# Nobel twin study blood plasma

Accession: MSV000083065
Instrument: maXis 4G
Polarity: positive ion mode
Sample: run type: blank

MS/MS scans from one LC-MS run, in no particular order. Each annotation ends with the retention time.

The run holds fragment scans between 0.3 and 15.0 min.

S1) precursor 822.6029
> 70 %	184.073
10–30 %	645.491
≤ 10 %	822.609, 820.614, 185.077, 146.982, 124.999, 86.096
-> Ion formula probably C47H85NO8P+. tR 10.6 min.
Peak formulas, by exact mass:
  86.096 C5H12N+
  184.073 C5H15NO4P+
  645.491 C39H68NO4P+•
  822.609 precursor

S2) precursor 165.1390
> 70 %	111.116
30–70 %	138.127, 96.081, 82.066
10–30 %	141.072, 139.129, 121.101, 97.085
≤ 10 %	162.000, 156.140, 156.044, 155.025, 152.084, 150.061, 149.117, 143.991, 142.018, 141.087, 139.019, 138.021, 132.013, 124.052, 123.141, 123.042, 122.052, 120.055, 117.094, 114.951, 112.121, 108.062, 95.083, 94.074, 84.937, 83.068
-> C10H17N2+; most likely C10H16N2 as [M+H]+. No structure assigned. tR 5.3 min.
Peak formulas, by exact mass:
  82.066 C5H8N+
  96.081 C6H10N+
  111.116 C8H15+
  121.101 C9H13+
  138.127 C9H16N+
Structure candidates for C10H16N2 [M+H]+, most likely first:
  30% 2,5-diisocyano-2,5-dimethylhexane, [C-]#[N+]C(C)(C)CCC(C)(C)[N+]#[C-]
  15% 1,8-diisocyanooctane, [C-]#[N+]CCCCCCCC[N+]#[C-]
  11% 2,2,5,5-tetramethylhexanedinitrile, CC(C)(C#N)CCC(C)(C)C#N
  5% 2,5-diisocyano-2,4-dimethylhexane, [C-]#[N+]C(C)C(C)CC(C)(C)[N+]#[C-]
  39% other

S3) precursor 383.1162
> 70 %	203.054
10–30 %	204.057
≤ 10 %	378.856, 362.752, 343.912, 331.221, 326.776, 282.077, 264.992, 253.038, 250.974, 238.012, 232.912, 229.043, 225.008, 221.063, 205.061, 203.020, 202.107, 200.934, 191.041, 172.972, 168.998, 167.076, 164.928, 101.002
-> Composition C12H24NaO12+; not identified further. Likely class: Fatty Acyls. tR 0.3 min.
Peak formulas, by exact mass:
  203.054 C8H11O6+

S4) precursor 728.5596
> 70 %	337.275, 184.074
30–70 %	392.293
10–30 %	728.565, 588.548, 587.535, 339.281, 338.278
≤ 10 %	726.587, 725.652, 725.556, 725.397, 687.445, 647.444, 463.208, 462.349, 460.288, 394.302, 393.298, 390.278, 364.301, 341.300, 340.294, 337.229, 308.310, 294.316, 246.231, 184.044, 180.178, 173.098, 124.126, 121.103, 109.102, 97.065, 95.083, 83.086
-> Composition C41H79NO7P+; not identified further. Likely class: Glycerophospholipids. tR 13.7 min.
Peak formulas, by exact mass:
  83.086 C6H11+
  97.065 C6H9O+
  109.102 C8H13+
  184.074 C5H15NO4P+
  294.316 C20H40N+
  337.275 C21H37O3+
  588.548 C35H75NO3P+
  728.565 precursor

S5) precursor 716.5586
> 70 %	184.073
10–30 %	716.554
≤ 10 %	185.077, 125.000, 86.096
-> [M+H]+ of PC O-32:2, C40H78NO7P (rule-based lipid annotation). tR 12.5 min.
Peak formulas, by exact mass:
  125.000 C2H6O4P+
  184.073 C5H15NO4P+
  716.554 precursor

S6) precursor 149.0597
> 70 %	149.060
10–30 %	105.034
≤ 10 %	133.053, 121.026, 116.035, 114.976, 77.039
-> C9H9O2+; most likely C9H8O2 as [M+H]+. No structure assigned. tR 7.1 min.
Peak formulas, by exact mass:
  77.039 C6H5+
  105.034 C7H5O+
  149.060 precursor
Structure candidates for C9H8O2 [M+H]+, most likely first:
  43% Vinyl benzoate, C=COC(=O)c1ccccc1
  8% 2,4-benzodioxepine, C1=c2ccccc2=COCO1
  49% other

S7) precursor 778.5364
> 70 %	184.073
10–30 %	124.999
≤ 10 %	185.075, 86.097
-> C44H77NO8P+; most likely C44H76NO8P as [M+H]+. No structure assigned. tR 9.2 min.
Peak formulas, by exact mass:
  124.999 C2H6O4P+
  184.073 C5H15NO4P+

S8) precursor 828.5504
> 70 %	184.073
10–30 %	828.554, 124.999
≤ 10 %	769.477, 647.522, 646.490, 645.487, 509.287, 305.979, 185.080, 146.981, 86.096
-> Composition C46H80NNaO8P+; not identified further. Likely class: Glycerophospholipids. Another ion of the same compound would help confirm this. tR 9.8 min.
Peak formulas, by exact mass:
  86.096 C5H12N+
  146.981 C2H5NaO4P+
  769.477 C43H71NaO8P+
  828.554 precursor

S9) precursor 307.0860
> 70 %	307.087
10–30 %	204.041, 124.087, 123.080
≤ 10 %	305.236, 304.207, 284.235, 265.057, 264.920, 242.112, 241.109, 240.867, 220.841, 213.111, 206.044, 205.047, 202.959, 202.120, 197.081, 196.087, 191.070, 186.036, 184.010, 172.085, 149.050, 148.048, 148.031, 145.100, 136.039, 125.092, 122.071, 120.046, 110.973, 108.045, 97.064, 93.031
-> C13H15N4O3S+; most likely C13H14N4O3S as [M+H]+. No structure assigned. Likely class: Benzene and substituted derivatives. tR 2.7 min.
Peak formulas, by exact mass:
  97.064 C6H9O+
  108.045 C6H6NO+
  122.071 C6H8N3+
  123.080 C8H11O+
  124.087 C6H10N3+
  136.039 C7H6NO2+
  191.070 C11H11O3+
  196.087 C12H10N3+
  197.081 C11H9N4+
  202.120 C11H14N4+•
  204.041 C9H6N3O3+
  241.109 C13H13N4O+
  307.087 precursor
Structure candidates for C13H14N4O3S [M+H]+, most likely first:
  16% Cc1cc(C)nc(NS(=O)(=O)c2ccc(NC=O)cc2)n1
  15% formylsulfamethin, Cc1cc(NS(=O)(=O)c2ccc(NC=O)cc2)nc(C)n1
  8% C=Nc1ccc(S(=O)(=O)Nc2nc(C)cc(C)n2)cc1O (in silico)
  61% other

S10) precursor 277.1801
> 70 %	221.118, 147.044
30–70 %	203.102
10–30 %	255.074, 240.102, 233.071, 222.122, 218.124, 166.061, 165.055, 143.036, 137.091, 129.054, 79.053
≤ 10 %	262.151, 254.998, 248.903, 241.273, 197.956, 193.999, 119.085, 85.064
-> Composition C17H25O3+; not identified further. tR 7.4 min.
Peak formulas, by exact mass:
  85.064 C5H9O+
  119.085 C9H11+
  129.054 C6H9O3+
  147.044 C9H7O2+
  165.055 C9H9O3+
  221.118 C13H17O3+

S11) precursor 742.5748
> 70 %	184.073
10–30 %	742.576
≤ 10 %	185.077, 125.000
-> C42H81NO7P+; most likely C42H80NO7P as [M+H]+. No structure assigned. Likely class: Glycerophospholipids. tR 13.6 min.
Peak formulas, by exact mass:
  125.000 C2H6O4P+
  184.073 C5H15NO4P+
  742.576 precursor

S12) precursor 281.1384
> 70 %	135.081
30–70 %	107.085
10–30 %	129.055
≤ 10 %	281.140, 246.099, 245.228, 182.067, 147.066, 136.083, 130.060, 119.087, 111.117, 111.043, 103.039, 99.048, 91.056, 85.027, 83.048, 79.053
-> Composition C15H21O5+; not identified further. tR 6.8 min.
Peak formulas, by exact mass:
  103.039 C4H7O3+
  107.085 C8H11+
  111.043 C6H7O2+
  129.055 C6H9O3+
  135.081 C9H11O+
  147.066 C6H11O4+
  281.140 precursor
Structure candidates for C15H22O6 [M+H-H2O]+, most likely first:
  9% Cc1ccc(C2OC(CO)C(O)C(C(O)CO)O2)cc1C
  5% Cc1ccc(C2OCC(O)C(C(O)C(O)CO)O2)c(C)c1
  86% other

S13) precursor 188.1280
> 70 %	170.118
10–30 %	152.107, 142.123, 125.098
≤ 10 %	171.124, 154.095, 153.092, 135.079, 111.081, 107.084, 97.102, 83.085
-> C9H18NO3+; most likely C9H17NO3 as [M+H]+. No structure assigned. Likely class: Fatty Acyls. tR 2.9 min.
Peak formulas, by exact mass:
  83.085 C6H11+
  97.102 C7H13+
  111.081 C7H11O+
  142.123 C8H16NO+
  152.107 C9H14NO+
  170.118 C9H16NO2+
Structure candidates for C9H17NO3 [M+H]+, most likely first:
  31% 9-amino-9-oxononanoic acid, NC(=O)CCCCCCCC(=O)O
  7% 8-amino-7-oxononanoic acid, CC(N)C(=O)CCCCCC(=O)O
  5% 8-amino-2-methyl-8-oxooctanoic acid, CC(CCCCCC(N)=O)C(=O)O
  57% other

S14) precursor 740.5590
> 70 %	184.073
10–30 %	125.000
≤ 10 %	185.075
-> Lipid: PC O-34:4 (C42H78NO7P, [M+H]+). Only the total of carbons and double bonds is known. tR 11.1 min.
Peak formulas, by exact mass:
  125.000 C2H6O4P+
  184.073 C5H15NO4P+
